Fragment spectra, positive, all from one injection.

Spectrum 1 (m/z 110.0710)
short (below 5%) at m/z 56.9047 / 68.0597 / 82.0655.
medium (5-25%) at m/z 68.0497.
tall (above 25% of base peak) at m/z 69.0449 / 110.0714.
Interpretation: The ion is C5H8N3+. (p = 1.00). RT = 638 s.
Fragment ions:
- 68.0497 = C4H6N+ (CH2N2 lost)
- 69.0449 = C3H5N2+ (C2H3N lost)
- 110.0714 = C5H8N3+ precursor

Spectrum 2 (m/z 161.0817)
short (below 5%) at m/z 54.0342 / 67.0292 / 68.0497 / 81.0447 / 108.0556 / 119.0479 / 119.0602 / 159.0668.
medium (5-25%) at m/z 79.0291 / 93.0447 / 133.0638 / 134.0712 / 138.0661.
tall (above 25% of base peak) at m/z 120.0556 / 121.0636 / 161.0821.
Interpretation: The ion is C8H9N4+. (p = 1.00). RT = 638 s.
Fragment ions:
- 79.0291 = C4H3N2+ (C4H6N2 lost)
- 93.0447 = C5H5N2+ (C3H4N2 lost)
- 120.0556 = C6H6N3+ (C2H3N lost)
- 121.0636 = C6H7N3+•
- 134.0712 = C7H8N3+ (HCN lost)
- 161.0821 = C8H9N4+ precursor

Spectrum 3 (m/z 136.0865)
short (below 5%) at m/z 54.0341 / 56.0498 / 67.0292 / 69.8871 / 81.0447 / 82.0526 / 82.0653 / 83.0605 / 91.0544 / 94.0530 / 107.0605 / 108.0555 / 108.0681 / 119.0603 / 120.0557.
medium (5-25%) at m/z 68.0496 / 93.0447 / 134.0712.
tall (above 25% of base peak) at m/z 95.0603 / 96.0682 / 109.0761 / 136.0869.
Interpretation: The ion is C7H10N3+. (p = 1.00). RT = 640 s.
Fragment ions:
- 54.0341 = C3H4N+ (C4H6N2 lost)
- 68.0496 = C4H6N+ (C3H4N2 lost)
- 81.0447 = C4H5N2+ (C3H5N lost)
- 93.0447 = C5H5N2+ (C2H5N lost)
- 94.0530 = C5H6N2+•
- 95.0603 = C5H7N2+ (C2H3N lost)
- 108.0555 = C5H6N3+ (C2H4 lost)
- 108.0681 = C6H8N2+•
- 109.0761 = C6H9N2+ (HCN lost)
- 136.0869 = C7H10N3+ precursor

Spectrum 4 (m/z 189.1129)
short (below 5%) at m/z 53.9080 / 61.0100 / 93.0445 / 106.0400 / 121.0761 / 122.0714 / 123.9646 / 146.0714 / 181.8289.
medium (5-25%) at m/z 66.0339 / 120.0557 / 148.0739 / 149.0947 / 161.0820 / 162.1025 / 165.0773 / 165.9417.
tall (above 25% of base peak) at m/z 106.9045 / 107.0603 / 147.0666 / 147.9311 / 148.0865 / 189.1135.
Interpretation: The ion is C10H13N4+. (p = 0.91). RT = 640 s.
Fragment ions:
- 66.0339 = C4H4N+
- 106.0400 = C5H4N3+ (C5H9N lost)
- 107.0603 = C6H7N2+ (C4H6N2 lost)
- 120.0557 = C6H6N3+ (C4H7N lost)
- 121.0761 = C7H9N2+ (C3H4N2 lost)
- 146.0714 = C8H8N3+ (C2H5N lost)
- 147.0666 = C7H7N4+ (C3H6 lost)
- 148.0739 = C7H8N4+•
- 148.0865 = C8H10N3+ (C2H3N lost)
- 161.0820 = C8H9N4+ (C2H4 lost)
- 162.1025 = C9H12N3+ (HCN lost)
- 189.1135 = C10H13N4+ precursor

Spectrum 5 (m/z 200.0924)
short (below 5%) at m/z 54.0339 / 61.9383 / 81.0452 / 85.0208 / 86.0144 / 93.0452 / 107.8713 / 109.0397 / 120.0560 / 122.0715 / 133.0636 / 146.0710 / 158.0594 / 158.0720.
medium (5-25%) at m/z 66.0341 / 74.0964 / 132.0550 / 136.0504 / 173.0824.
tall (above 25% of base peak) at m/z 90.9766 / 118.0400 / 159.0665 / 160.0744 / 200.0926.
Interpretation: The ion is C10H10N5+. (p = 0.95). RT = 640 s.
Fragment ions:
- 66.0341 = C4H4N+
- 118.0400 = C6H4N3+ (C4H6N2 lost)
- 132.0550 = C7H6N3+ (C3H4N2 lost)
- 159.0665 = C8H7N4+ (C2H3N lost)
- 160.0744 = C8H8N4+•
- 173.0824 = C9H9N4+ (HCN lost)
- 200.0926 = C10H10N5+ precursor

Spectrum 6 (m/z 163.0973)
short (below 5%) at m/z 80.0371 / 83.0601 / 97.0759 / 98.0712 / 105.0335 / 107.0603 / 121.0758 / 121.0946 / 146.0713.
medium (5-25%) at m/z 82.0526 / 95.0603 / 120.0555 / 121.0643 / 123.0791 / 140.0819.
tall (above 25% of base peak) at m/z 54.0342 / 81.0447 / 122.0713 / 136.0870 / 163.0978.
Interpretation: The ion is C8H11N4+. (p = 1.00). RT = 641 s.
Fragment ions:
- 54.0342 = C3H4N+
- 81.0447 = C4H5N2+ (C4H6N2 lost)
- 95.0603 = C5H7N2+ (C3H4N2 lost)
- 97.0759 = C5H9N2+ (C3H2N2 lost)
- 98.0712 = C4H8N3+ (C4H3N lost)
- 120.0555 = C6H6N3+ (C2H5N lost)
- 122.0713 = C6H8N3+ (C2H3N lost)
- 123.0791 = C6H9N3+•
- 136.0870 = C7H10N3+ (HCN lost)
- 163.0978 = C8H11N4+ precursor

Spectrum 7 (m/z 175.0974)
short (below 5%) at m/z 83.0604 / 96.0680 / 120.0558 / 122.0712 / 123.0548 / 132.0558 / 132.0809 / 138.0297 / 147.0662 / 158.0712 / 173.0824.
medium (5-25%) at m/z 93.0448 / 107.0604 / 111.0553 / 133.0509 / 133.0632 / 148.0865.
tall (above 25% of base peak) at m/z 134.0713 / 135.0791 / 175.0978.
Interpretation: The ion is C9H11N4+. (p = 1.00). RT = 643 s.
Fragment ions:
- 83.0604 = C4H7N2+ (C5H4N2 lost)
- 93.0448 = C5H5N2+ (C4H6N2 lost)
- 107.0604 = C6H7N2+ (C3H4N2 lost)
- 120.0558 = C6H6N3+ (C3H5N lost)
- 122.0712 = C6H8N3+ (C3H3N lost)
- 133.0509 = C6H5N4+ (C3H6 lost)
- 133.0632 = C7H7N3+•
- 134.0713 = C7H8N3+ (C2H3N lost)
- 135.0791 = C7H9N3+•
- 147.0662 = C7H7N4+ (C2H4 lost)
- 148.0865 = C8H10N3+ (HCN lost)
- 158.0712 = C9H8N3+ (NH3 lost)
- 175.0978 = C9H11N4+ precursor

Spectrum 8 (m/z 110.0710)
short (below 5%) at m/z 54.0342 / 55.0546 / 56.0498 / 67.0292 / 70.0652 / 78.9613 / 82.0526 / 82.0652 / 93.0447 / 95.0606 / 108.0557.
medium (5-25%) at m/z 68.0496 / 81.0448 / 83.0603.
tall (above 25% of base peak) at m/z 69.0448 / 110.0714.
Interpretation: The ion is C5H8N3+. (p = 1.00). RT = 644 s.
Fragment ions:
- 54.0342 = C3H4N+ (C2H4N2 lost)
- 56.0498 = C3H6N+ (C2H2N2 lost)
- 68.0496 = C4H6N+ (CH2N2 lost)
- 69.0448 = C3H5N2+ (C2H3N lost)
- 70.0652 = C4H8N+ (CN2 lost)
- 81.0448 = C4H5N2+ (CH3N lost)
- 83.0603 = C4H7N2+ (HCN lost)
- 93.0447 = C5H5N2+ (NH3 lost)
- 110.0714 = C5H8N3+ precursor

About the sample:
Organism: Gorilla gorilla
Instrument: Q Exactive
Run details: method: LC-MS/MS, Q Exactive, DDA; extract: 50% methanol; material: feces
Study: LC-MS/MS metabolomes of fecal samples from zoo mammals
